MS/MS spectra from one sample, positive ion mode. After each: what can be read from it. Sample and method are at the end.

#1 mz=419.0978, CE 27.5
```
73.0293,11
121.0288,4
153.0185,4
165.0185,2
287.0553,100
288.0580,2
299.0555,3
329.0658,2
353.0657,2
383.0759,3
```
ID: Kaempferol-3-O-arabinoside, C20H18O10, [M+H]+, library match (level 2). SMILES OC1COC(Oc2c(-c3ccc(O)cc3)oc3cc(O)cc(O)c3c2=O)C(O)C1O Could also be Juglanin (O=c1c(OC2OC(CO)C(O)C2O)c(-c2ccc(O)cc2)oc2cc(O)cc(O)c12). Class: Phenylpropanoids and polyketides > Flavonoids. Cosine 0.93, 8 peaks.
Peak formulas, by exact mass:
73.0293 = C3H5O2+
121.0288 = C7H5O2+
153.0185 = C7H5O4+
165.0185 = C8H5O4+
287.0553 = C15H11O6+

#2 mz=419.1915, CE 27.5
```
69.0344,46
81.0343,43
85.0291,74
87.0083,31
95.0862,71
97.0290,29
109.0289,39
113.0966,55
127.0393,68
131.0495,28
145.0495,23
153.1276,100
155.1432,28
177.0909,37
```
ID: Composition C19H31O10+; not identified further. Confidence 0.98.
Peak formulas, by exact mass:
69.0344 = C4H5O+
81.0343 = C5H5O+
85.0291 = C4H5O2+
87.0083 = C3H3O3+
95.0862 = C7H11+
97.0290 = C5H5O2+
109.0289 = C6H5O2+
113.0966 = C7H13O+
127.0393 = C6H7O3+
131.0495 = C9H7O+
145.0495 = C6H9O4+
153.1276 = C10H17O+
155.1432 = C10H19O+
177.0909 = C11H13O2+

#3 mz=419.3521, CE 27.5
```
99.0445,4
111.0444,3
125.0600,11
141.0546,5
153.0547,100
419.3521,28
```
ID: C27H47O3+; most likely C27H46O3 as [M+H]+. No structure assigned. Confidence 0.91.
Candidates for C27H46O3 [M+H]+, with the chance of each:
0.08 CCCCCCCCCCCCCCCCCCCCC1=CC(=O)C=C(OC)C1=O (in silico)
0.04 COc1c(O)cc(O)cc1CCC(C)CCCC(C)CCCC(C)CCC=C(C)C
0.88 none of these
Peak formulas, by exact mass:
125.0600 = C7H9O2+
141.0546 = C7H9O3+
153.0547 = C8H9O3+
419.3521 = C27H47O3+ precursor

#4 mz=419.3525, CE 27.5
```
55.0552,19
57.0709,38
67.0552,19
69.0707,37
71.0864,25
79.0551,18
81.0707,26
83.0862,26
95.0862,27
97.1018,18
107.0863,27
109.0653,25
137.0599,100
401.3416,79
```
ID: Composition C27H47O3+; not identified further. Likely class: Prenol lipids. Confidence 1.00.
Peak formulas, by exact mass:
55.0552 = C4H7+
57.0709 = C4H9+
67.0552 = C5H7+
69.0707 = C5H9+
71.0864 = C5H11+
79.0551 = C6H7+
81.0707 = C6H9+
83.0862 = C6H11+
95.0862 = C7H11+
97.1018 = C7H13+
107.0863 = C8H11+
109.0653 = C7H9O+
137.0599 = C8H9O2+
401.3416 = C27H45O2+ loss of H2O

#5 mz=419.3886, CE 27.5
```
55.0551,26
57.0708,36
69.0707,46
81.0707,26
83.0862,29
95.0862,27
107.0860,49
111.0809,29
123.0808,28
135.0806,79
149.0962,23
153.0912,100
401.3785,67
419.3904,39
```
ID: Composition C28H51O2+; not identified further. Likely class: Prenol lipids. Confidence 1.00.
Peak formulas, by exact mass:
55.0551 = C4H7+
57.0708 = C4H9+
69.0707 = C5H9+
81.0707 = C6H9+
83.0862 = C6H11+
95.0862 = C7H11+
107.0860 = C8H11+
111.0809 = C7H11O+
123.0808 = C8H11O+
135.0806 = C9H11O+
149.0962 = C10H13O+
153.0912 = C9H13O2+
401.3785 = C28H49O+ loss of H2O
419.3904 = C28H51O2+ precursor

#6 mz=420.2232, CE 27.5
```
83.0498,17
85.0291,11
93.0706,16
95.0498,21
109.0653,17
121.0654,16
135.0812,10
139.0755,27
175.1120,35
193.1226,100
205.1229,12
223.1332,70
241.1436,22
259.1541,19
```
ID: C19H34NO9+; most likely C19H30O9 as [M+NH4]+. No structure assigned. Confidence 0.99.
Peak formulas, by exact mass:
83.0498 = C5H7O+
85.0291 = C4H5O2+
93.0706 = C7H9+
95.0498 = C6H7O+
109.0653 = C7H9O+
121.0654 = C8H9O+
135.0812 = C9H11O+
139.0755 = C8H11O2+
175.1120 = C12H15O+
193.1226 = C12H17O2+
205.1229 = C13H17O2+
223.1332 = C13H19O3+
241.1436 = C13H21O4+
259.1541 = C13H23O5+

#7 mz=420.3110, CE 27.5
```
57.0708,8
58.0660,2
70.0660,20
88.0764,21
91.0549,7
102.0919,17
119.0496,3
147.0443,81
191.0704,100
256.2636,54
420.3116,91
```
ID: Ion formula probably C25H42NO4+. Confidence 0.68.
Peak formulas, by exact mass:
57.0708 = C4H9+
70.0660 = C4H8N+
88.0764 = C4H10NO+
91.0549 = C7H7+
102.0919 = C5H12NO+
147.0443 = C9H7O2+
191.0704 = C11H11O3+
256.2636 = C16H34NO+
420.3116 = C25H42NO4+ precursor

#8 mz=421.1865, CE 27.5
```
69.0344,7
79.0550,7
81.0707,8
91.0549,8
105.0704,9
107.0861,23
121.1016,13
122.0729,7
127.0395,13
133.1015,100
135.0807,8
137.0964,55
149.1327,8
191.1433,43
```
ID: Composition C22H29O8+; not identified further. Confidence 0.93.
Peak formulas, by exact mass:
69.0344 = C4H5O+
79.0550 = C6H7+
81.0707 = C6H9+
91.0549 = C7H7+
105.0704 = C8H9+
107.0861 = C8H11+
121.1016 = C9H13+
127.0395 = C6H7O3+
133.1015 = C10H13+
135.0807 = C9H11O+
137.0964 = C9H13O+
149.1327 = C11H17+
191.1433 = C13H19O+

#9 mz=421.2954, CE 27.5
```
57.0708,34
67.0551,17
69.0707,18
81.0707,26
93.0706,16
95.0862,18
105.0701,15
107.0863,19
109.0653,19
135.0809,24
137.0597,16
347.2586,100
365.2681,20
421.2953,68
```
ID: Composition C25H41O5+; not identified further. Confidence 0.98.
Peak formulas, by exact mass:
57.0708 = C4H9+
67.0551 = C5H7+
69.0707 = C5H9+
81.0707 = C6H9+
93.0706 = C7H9+
95.0862 = C7H11+
105.0701 = C8H9+
107.0863 = C8H11+
109.0653 = C7H9O+
135.0809 = C9H11O+
137.0597 = C8H9O2+
347.2586 = C22H35O3+ loss of C3H6O2
421.2953 = C25H41O5+ precursor

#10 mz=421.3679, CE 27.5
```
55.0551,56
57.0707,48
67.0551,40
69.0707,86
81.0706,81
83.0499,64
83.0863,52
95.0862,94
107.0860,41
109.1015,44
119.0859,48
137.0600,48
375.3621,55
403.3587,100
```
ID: Composition C27H49O3+; not identified further. Confidence 0.99.
Peak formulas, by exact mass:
55.0551 = C4H7+
57.0707 = C4H9+
67.0551 = C5H7+
69.0707 = C5H9+
81.0706 = C6H9+
83.0499 = C5H7O+
83.0863 = C6H11+
95.0862 = C7H11+
107.0860 = C8H11+
109.1015 = C8H13+
119.0859 = C9H11+
137.0600 = C8H9O2+
375.3621 = C26H47O+ loss of CH2O2
403.3587 = C27H47O2+ loss of H2O

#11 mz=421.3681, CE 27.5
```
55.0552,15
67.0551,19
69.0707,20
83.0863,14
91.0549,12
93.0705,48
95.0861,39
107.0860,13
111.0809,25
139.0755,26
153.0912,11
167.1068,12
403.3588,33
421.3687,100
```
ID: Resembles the [M+H]+ spectrum of Cholestan-3-One (CC(C)CCCC(C)C1CCC2C3CCC4CC(=O)CCC4(C)C3CCC12C, m/z 387.3621); the precursor differs by +H2O2. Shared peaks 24, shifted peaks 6. That gives C27H48O3 ([M+H]+). The link is tentative.
Peak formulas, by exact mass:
55.0552 = C4H7+
67.0551 = C5H7+
69.0707 = C5H9+
83.0863 = C6H11+
91.0549 = C7H7+
93.0705 = C7H9+
95.0861 = C7H11+
107.0860 = C8H11+
139.0755 = C8H11O2+
153.0912 = C9H13O2+
167.1068 = C10H15O2+
421.3687 = C27H49O3+ precursor

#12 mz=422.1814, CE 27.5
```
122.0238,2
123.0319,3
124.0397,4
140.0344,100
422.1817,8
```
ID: Unknown.

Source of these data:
Organism listed for the study: Euonymus alatus
Instrument: Q Exactive
Title: Reference metabolome of Euonymus alatus, several tissues, redundant spectra removed
